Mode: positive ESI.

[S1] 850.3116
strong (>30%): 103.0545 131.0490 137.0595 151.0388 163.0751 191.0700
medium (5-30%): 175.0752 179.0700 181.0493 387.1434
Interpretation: Likely formula C40H48O19 ([M+NH4]+, ion C40H52NO19+). Collision energy 27.5.
Annotated peaks: m/z 387.1434 C21H23O7+; m/z 191.0700 C11H11O3+; m/z 181.0493 C9H9O4+; m/z 179.0700 C10H11O3+; m/z 175.0752 C11H11O2+; m/z 163.0751 C10H11O2+; m/z 151.0388 C8H7O3+; m/z 137.0595 C8H9O2+; m/z 131.0490 C9H7O+; m/z 103.0545 C8H7+

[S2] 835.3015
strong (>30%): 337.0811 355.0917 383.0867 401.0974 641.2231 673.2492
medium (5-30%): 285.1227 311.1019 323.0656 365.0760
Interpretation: Not annotated. Collision energy 27.5.

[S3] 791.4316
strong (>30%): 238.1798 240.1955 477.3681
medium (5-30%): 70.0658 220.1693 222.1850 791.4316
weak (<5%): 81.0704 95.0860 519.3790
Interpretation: No confident match or formula. Collision energy 27.5.

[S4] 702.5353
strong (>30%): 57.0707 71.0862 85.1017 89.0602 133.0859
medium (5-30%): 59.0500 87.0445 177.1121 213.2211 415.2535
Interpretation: Likely formula C35H72O12 ([M+NH4]+, ion C35H76NO12+). Class: Organooxygen compounds. Collision energy 27.5.
Possible structures for C35H72O12 [M+NH4]+ (probability): CCCCCCCCCCCCCOCCOCCOCCOCCOCCOCCOCCOCCOCCOCCOCCO (0.30); CC(C)CCCCCCCCCCOCCOCCOCCOCCOCCOCCOCCOCCOCCOCCOCCO (0.08); other (0.62)
Annotated peaks: m/z 415.2535 C18H39O10+; m/z 213.2211 C14H29O+; m/z 177.1121 C8H17O4+; m/z 133.0859 C6H13O3+; m/z 89.0602 C4H9O2+; m/z 87.0445 C4H7O2+; m/z 85.1017 C6H13+; m/z 71.0862 C5H11+; m/z 59.0500 C3H7O+; m/z 57.0707 C4H9+

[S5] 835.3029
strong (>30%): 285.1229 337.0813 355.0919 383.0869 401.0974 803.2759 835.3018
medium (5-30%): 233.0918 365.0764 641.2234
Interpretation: Unknown. Collision energy 27.5.

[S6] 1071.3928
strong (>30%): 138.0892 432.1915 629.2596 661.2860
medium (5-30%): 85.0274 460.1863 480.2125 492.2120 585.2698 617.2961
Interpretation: No confident match or formula. Collision energy 27.5.

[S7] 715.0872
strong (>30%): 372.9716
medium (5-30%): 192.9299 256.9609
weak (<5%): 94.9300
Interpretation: No confident match or formula. Collision energy 27.5.

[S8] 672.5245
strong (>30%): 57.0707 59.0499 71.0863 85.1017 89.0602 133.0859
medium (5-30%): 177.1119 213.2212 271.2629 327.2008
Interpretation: Likely formula C34H70O11 ([M+NH4]+, ion C34H74NO11+). Class: Organooxygen compounds. Collision energy 27.5.
Possible structures for C34H70O11 [M+NH4]+ (probability): CCCCCCCCCCOCC(C)OCC(C)OCC(C)OCC(C)OCCOCCOCCOCCOCCOCCO (in silico) (0.15); other (0.85)
Annotated peaks: m/z 327.2008 C14H31O8+; m/z 271.2629 C17H35O2+; m/z 213.2212 C14H29O+; m/z 177.1119 C8H17O4+; m/z 133.0859 C6H13O3+; m/z 89.0602 C4H9O2+; m/z 85.1017 C6H13+; m/z 71.0863 C5H11+; m/z 59.0499 C3H7O+; m/z 57.0707 C4H9+

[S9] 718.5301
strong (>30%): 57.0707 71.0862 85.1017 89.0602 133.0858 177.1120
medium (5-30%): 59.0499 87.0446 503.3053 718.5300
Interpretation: Likely formula C35H72O13 ([M+NH4]+, ion C35H76NO13+). Class: Organooxygen compounds. Collision energy 27.5.
Possible structures for C35H72O13 [M+NH4]+ (probability): CCCCCCCCCCCOCCOCCOCCOCCOCCOCCOCCOCCOCCOCCOCCOCCO (0.48); other (0.52)
Annotated peaks: m/z 718.5300 precursor; m/z 503.3053 C22H47O12+; m/z 177.1120 C8H17O4+; m/z 133.0858 C6H13O3+; m/z 89.0602 C4H9O2+; m/z 87.0446 C4H7O2+; m/z 85.1017 C6H13+; m/z 71.0862 C5H11+; m/z 59.0499 C3H7O+; m/z 57.0707 C4H9+

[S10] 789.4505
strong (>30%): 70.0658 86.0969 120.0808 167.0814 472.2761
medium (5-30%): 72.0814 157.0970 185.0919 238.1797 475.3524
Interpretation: Likely formula C38H60N8O10 ([M+H]+, ion C38H61N8O10+). Collision energy 27.5.
Annotated peaks: m/z 472.2761 C21H38N5O7+; m/z 238.1797 C14H24NO2+; m/z 185.0919 C8H13N2O3+; m/z 167.0814 C8H11N2O2+; m/z 157.0970 C7H13N2O2+; m/z 120.0808 C8H10N+; m/z 86.0969 C5H12N+; m/z 72.0814 C4H10N+; m/z 70.0658 C4H8N+

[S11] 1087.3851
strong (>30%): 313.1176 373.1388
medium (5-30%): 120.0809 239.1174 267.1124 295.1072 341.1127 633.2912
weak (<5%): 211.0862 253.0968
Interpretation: No confident match or formula. Collision energy 27.5.

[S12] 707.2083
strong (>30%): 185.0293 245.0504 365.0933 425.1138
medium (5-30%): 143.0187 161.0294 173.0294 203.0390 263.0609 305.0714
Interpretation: Unknown. Collision energy 27.5.

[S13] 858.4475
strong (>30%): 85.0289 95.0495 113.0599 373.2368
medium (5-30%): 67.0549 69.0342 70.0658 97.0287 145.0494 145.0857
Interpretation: Composition C42H68NO17+; not identified further. Collision energy 27.5.
Annotated peaks: m/z 373.2368 C23H33O4+; m/z 145.0857 C7H13O3+; m/z 145.0494 C6H9O4+; m/z 113.0599 C6H9O2+; m/z 97.0287 C5H5O2+; m/z 95.0495 C6H7O+; m/z 85.0289 C4H5O2+; m/z 69.0342 C4H5O+; m/z 67.0549 C5H7+

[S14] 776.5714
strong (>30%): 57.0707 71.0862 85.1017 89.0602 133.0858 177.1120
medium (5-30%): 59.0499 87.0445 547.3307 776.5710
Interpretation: Likely formula C38H78O14 ([M+NH4]+, ion C38H82NO14+). Collision energy 27.5.
Possible structures for C38H78O14 [M+NH4]+ (probability): CCCCCCCCCCCCOCCOCCOCCOCCOCCOCCOCCOCCOCCOCCOCCOCCOCCO (0.47); other (0.53)
Annotated peaks: m/z 776.5710 precursor; m/z 547.3307 C24H51O13+; m/z 177.1120 C8H17O4+; m/z 133.0858 C6H13O3+; m/z 89.0602 C4H9O2+; m/z 87.0445 C4H7O2+; m/z 85.1017 C6H13+; m/z 71.0862 C5H11+; m/z 59.0499 C3H7O+; m/z 57.0707 C4H9+

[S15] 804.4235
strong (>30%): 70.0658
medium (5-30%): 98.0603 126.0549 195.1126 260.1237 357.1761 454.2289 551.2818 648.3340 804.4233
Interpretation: Likely formula C37H57N9O11 ([M+H]+, ion C37H58N9O11+). Class: Polypeptides. Collision energy 27.5.
Annotated peaks: m/z 804.4233 precursor; m/z 260.1237 C10H18N3O5+; m/z 195.1126 C10H15N2O2+; m/z 126.0549 C6H8NO2+; m/z 98.0603 C5H8NO+; m/z 70.0658 C4H8N+

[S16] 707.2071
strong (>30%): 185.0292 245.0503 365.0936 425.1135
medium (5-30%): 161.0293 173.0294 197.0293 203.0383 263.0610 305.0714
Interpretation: Unassigned. Collision energy 27.5.

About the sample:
Organism listed for the study: Carica papaya
Mass spectrometer: Q Exactive
Dataset: Reference metabolome of Carica papaya, several tissues, redundant spectra removed
